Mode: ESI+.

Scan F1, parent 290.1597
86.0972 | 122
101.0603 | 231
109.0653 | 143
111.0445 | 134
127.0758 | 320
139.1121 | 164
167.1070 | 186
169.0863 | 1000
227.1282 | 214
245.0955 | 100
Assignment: Composition C13H24NO6+; not identified further. (p = 0.98). tR 10.0 min.

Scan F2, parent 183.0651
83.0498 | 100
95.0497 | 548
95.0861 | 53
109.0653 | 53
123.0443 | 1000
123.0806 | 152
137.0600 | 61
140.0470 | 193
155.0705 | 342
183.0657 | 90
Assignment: Tentative: Syringaldehyde (C9H10O4, [M+H]+), COc1cc(C=O)cc(OC)c1O, or a close isomer. Belongs to Phenols. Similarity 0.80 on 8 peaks. tR 10.7 min.

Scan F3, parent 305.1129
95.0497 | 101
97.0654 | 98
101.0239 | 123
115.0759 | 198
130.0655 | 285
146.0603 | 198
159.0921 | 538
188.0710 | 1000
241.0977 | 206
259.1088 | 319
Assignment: C15H16N2O5, [M+H]+: 2-(3-carboxypropanoylamino)-3-indol-3-ylpropanoic acid or an isomer (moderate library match). O=C(O)CCC(O)=NC(Cc1c[nH]c2ccccc12)C(=O)O. Compound class: Carboxylic acids and derivatives. tR 10.7 min.

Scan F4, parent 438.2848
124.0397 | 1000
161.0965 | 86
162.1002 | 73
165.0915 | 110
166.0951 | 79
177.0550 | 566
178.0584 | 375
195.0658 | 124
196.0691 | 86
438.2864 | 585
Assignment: Composition C24H40NO6+; not identified further. This ion alone may not settle the call. (p = 0.91). tR 10.8 min.

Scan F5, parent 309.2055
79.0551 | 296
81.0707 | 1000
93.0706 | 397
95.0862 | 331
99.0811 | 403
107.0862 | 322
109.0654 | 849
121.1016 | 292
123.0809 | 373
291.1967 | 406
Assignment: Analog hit: FA 18:3;O2 | [M+H-H2O]+ | delta +15.9949 | +O. That gives C18H29O4+. The scaffold is a hypothesis. tR 10.2 min.

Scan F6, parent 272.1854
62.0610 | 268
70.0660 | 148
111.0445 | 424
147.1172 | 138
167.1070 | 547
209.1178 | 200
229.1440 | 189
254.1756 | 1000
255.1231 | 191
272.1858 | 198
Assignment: Tentative composition C14H26NO4+. (p = 0.75). tR 11.0 min.

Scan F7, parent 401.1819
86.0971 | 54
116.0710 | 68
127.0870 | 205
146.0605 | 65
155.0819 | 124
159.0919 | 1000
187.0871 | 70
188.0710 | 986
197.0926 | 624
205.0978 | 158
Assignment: C20H25N4O5+; most likely C20H24N4O5 as [M+H]+. No structure assigned. Class: Carboxylic acids and derivatives. (p = 0.94). tR 11.0 min.
Possible structures for C20H24N4O5 [M+H]+ (probability): CC(C)C1N=C(O)C(CC(=O)NC(Cc2c[nH]c3ccccc23)C(=O)O)N=C1O (in silico): 6% | CC=C(NC(=O)C(C)NC(C)=O)C(=O)NC(Cc1c[nH]c2ccccc12)C(=O)O (in silico): 4% | not listed: 90%

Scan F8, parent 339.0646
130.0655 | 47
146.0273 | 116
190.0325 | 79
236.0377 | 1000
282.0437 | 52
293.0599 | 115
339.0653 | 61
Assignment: Tentative composition C14H15N2O6S+. (p = 0.79). tR 11.3 min.

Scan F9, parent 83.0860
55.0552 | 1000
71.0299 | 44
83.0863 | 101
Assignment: Composition C6H11+; not identified further. Possibly formed in the source. (p = 1.00). tR 10.3 min.

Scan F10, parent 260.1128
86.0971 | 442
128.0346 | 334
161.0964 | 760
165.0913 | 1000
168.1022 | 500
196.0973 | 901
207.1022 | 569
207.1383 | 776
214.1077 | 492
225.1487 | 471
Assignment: C11H18NO6+; most likely C11H17NO6 as [M+H]+. No structure assigned. Class: Carboxylic acids and derivatives. (p = 0.99). tR 10.9 min.

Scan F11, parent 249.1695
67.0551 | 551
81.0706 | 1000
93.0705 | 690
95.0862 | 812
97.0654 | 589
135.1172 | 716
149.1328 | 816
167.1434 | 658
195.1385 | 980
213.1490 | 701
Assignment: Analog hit: Dodecanedioic acid | O=C(O)CCCCCCCCCCC(=O)O | [M+H]+ | delta +18.0106 | +H2O. Ion formula C12H25O5+. The scaffold is a hypothesis. tR 10.0 min.

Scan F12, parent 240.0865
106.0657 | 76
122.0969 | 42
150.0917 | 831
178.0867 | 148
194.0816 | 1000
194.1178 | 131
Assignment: C11H14NO5+; most likely C11H13NO5 as [M+H]+. No structure assigned. (p = 0.86). tR 11.1 min.

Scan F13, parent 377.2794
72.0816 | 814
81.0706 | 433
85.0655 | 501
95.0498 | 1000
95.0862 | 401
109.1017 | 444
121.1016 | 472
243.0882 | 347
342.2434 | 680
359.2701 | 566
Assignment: C22H37N2O3+; most likely C22H36N2O3 as [M+H]+. No structure assigned. (p = 0.88). tR 10.7 min.

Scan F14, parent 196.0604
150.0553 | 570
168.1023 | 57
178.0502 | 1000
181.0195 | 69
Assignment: C9H10NO4+; most likely C9H9NO4 as [M+H]+. No structure assigned. (p = 0.95). tR 10.2 min.
Possible structures for C9H9NO4 [M+H]+ (probability): 2-Hydroxy-7-methoxy-2H-1,4-benzoxazin-3(4H)-one, COc1ccc2c(c1)OC(O)C(=O)N2: 44% | not listed: 56%

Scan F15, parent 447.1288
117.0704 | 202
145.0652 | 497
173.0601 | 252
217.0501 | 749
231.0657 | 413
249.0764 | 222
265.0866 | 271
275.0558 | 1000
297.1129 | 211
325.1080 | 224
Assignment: C22H23O10+; most likely C22H22O10 as [M+H]+. No structure assigned. (p = 0.97). tR 10.6 min.
Possible structures for C22H22O10 [M+H]+ (probability): COc1cc(C2c3c(cc(OC)c(O)c3OC)C=C(C(=O)O)C2C(=O)O)cc(OC)c1O: 11% | COc1cc(C=C2C(=O)OC(c3cc(OC)c(O)c(OC)c3)C2C(=O)O)cc(OC)c1O: 9% | COC1=CC(=CC(C(=O)O)C(=Cc2cc(OC)c(O)c(OC)c2)C(=O)O)C=C(OC)C1=O: 5% | not listed: 75%

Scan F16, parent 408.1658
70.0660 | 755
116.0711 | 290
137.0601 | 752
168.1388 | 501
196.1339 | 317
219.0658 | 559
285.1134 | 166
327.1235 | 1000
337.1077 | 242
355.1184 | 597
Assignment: Composition C20H26NO8+; not identified further. (p = 0.97). tR 11.3 min.

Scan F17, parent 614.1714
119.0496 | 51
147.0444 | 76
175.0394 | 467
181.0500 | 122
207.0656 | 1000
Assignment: C26H32NO16+; most likely C26H28O16 as [M+NH4]+. No structure assigned. Class: Organooxygen compounds. (p = 0.99). tR 10.6 min.

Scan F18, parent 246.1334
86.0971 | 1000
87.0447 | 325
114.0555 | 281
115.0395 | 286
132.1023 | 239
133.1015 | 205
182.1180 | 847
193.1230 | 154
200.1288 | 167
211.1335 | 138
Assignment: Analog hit: 2-(3-carboxypropanoylamino)-3-methylpentanoic acid | CCC(C)C(N=C(O)CCC(=O)O)C(=O)O | [M+H]+ | delta +14.0157 | +CH2. That gives C11H19NO5 ([M+H]+). The formula is firmer than the structure. tR 10.2 min.

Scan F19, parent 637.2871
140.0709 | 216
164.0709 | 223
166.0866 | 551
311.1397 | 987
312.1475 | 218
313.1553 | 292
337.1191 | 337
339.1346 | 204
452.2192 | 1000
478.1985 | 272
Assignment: C33H41N4O9+; most likely C33H40N4O9 as [M+H]+. No structure assigned. (p = 0.91). tR 10.2 min.
Possible structures for C33H40N4O9 [M+H]+ (probability): CC1=C(CCC(=O)O)C(=Cc2[nH]c(CC3NC(=O)C(C(O)CO)=C3C)c(C)c2CCC(=O)O)N=C1C=C1NC(=O)C(C)=C1CCO (in silico): 6% | Cc1c(C=O)[nH]c(Cc2[nH]c3c(c2C)C(=O)C(C(=O)O)C3c2[nH]c(CC3NC(=O)C(CO)C3C)c(C)c2CCC(=O)O)c1CCO (in silico): 4% | not listed: 90%

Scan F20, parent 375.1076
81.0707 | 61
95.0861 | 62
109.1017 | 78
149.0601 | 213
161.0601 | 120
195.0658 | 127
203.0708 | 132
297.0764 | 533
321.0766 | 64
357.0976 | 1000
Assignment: Composition C19H19O8+; not identified further. (p = 0.99). tR 11.1 min.

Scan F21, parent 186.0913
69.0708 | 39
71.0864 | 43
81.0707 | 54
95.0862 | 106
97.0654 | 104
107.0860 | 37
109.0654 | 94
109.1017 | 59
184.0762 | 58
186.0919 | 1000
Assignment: Formula only (level 4): ion C12H12NO+; adduct uncertain. tR 10.9 min.

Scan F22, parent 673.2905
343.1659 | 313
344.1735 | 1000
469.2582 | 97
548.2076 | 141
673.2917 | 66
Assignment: No annotation. tR 10.5 min.

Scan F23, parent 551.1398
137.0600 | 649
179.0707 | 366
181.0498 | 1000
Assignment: Composition C25H27O14+; not identified further. (p = 0.97). tR 10.9 min.

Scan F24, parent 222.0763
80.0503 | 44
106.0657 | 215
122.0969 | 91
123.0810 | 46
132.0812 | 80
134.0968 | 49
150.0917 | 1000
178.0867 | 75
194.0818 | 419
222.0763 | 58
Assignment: Composition C11H12NO4+; not identified further. (p = 1.00). tR 11.1 min.

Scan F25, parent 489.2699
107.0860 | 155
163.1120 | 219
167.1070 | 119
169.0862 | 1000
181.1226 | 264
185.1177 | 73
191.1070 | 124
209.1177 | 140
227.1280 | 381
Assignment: Composition C24H41O10+; not identified further. (p = 0.99). tR 11.1 min.

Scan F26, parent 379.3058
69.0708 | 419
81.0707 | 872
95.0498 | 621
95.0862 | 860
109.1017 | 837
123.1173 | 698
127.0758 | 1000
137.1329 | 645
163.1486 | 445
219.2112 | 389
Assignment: Composition C20H43O6+; not identified further. This ion alone may not settle the call. (p = 0.96). tR 11.6 min.

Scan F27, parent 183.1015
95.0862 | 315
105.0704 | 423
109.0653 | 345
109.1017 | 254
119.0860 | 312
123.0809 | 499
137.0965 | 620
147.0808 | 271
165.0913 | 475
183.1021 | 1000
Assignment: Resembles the [M+H]+ spectrum of Dihydroactinidiolide (CC1(C)CCCC2(C)OC(=O)C=C12, m/z 181.1223); the precursor differs by +O -CH2. That gives C10H14O3 ([M+H]+). The scaffold is a hypothesis. tR 10.5 min.

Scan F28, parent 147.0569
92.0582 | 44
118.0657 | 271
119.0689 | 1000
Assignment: No confident match or formula. tR 11.4 min.

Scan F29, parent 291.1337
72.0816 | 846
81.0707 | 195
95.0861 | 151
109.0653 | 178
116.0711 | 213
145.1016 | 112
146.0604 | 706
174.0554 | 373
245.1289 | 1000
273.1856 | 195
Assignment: C15H19N2O4+; most likely C15H18N2O4 as [M+H]+. No structure assigned. Class: Carboxylic acids and derivatives. (p = 0.93). tR 11.0 min.

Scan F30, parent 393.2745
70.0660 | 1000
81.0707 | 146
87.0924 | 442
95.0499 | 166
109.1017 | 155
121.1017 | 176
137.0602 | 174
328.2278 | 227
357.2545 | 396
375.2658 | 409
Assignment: C22H37N2O4+; most likely C22H36N2O4 as [M+H]+. No structure assigned. (p = 0.81). tR 10.6 min.

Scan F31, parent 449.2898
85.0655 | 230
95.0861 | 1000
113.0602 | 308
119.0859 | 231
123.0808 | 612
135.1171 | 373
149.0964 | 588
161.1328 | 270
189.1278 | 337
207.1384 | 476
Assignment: Composition C26H41O6+; not identified further. (p = 0.97). tR 10.4 min.

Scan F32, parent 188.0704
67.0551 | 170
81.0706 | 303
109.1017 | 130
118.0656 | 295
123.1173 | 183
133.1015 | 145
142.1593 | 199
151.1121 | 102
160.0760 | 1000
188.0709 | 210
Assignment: Composition C11H10NO2+; not identified further. This ion alone may not settle the call. (p = 0.95). tR 10.5 min.

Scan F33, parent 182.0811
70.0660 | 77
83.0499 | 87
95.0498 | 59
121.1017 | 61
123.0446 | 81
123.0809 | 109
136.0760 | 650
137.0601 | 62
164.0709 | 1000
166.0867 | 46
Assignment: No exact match. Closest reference: 3,4-dihydroxyphenylglycol, OCC(O)c1ccc(O)c(O)c1 ([M+H-H2O]+ 153.0546), shifted by +29.0265 (+CH3N). Ion formula C9H12NO3+. The formula is firmer than the structure. tR 10.4 min.

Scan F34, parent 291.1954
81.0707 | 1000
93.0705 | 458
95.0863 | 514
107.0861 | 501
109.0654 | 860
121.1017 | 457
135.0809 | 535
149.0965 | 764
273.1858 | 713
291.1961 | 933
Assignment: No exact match. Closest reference: FA 18:3;O2 ([M+H-H2O]+ 293.2111), shifted by -2.0157 (-H2). Ion formula C18H27O3+. The link is tentative. tR 11.5 min.

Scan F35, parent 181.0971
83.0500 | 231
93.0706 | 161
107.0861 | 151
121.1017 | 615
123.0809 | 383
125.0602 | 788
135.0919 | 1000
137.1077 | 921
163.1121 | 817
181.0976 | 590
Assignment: Composition C9H13N2O2+; not identified further. (p = 1.00). tR 10.2 min.

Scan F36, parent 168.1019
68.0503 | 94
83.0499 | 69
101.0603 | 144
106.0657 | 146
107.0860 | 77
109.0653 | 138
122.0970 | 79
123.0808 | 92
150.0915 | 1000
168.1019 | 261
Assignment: C9H14NO2+; most likely C9H13NO2 as [M+H]+. No structure assigned. (p = 0.95). tR 11.2 min.
Possible structures for C9H13NO2 [M+H]+ (probability): 5-pyrrol-1-ylpentanoic acid, O=C(O)CCCCn1cccc1: 26% | 3-methyl-4-(1H-pyrrol-2-yl)butanoic acid, CC(CC(=O)O)Cc1ccc[nH]1: 7% | 3-methyl-4-(1H-pyrrol-3-yl)butanoic acid, CC(CC(=O)O)Cc1cc[nH]c1: 5% | 3-methyl-4-pyrrol-1-ylbutanoic acid, CC(CC(=O)O)Cn1cccc1: 4% | not listed: 58%

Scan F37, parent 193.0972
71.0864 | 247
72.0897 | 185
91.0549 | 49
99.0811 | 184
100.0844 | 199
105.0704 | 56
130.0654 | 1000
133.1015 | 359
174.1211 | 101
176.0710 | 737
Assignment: Composition C10H13N2O2+; not identified further. (p = 0.99). tR 11.5 min.
Possible structures for C10H9NO2 [M+NH4]+ (probability): Indole-3-acetic acid, O=C(O)Cc1c[nH]c2ccccc12: 49% | not listed: 51%

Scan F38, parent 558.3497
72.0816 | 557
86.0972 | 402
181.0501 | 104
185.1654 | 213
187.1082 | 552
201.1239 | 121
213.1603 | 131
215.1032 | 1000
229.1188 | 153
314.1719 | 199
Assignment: C26H48N5O8+; most likely C26H47N5O8 as [M+H]+. No structure assigned. (p = 1.00). tR 10.0 min.

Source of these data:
Organism or sample type: Mus musculus
Mass spectrometer: Q-Exactive
Study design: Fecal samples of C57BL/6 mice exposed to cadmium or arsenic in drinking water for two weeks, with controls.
Time: 2 weeks exposure
Method: nanoLC Q-Exactive positive DDA
Medium: drinking water
Material: feces
Strain: C57BL/6
Data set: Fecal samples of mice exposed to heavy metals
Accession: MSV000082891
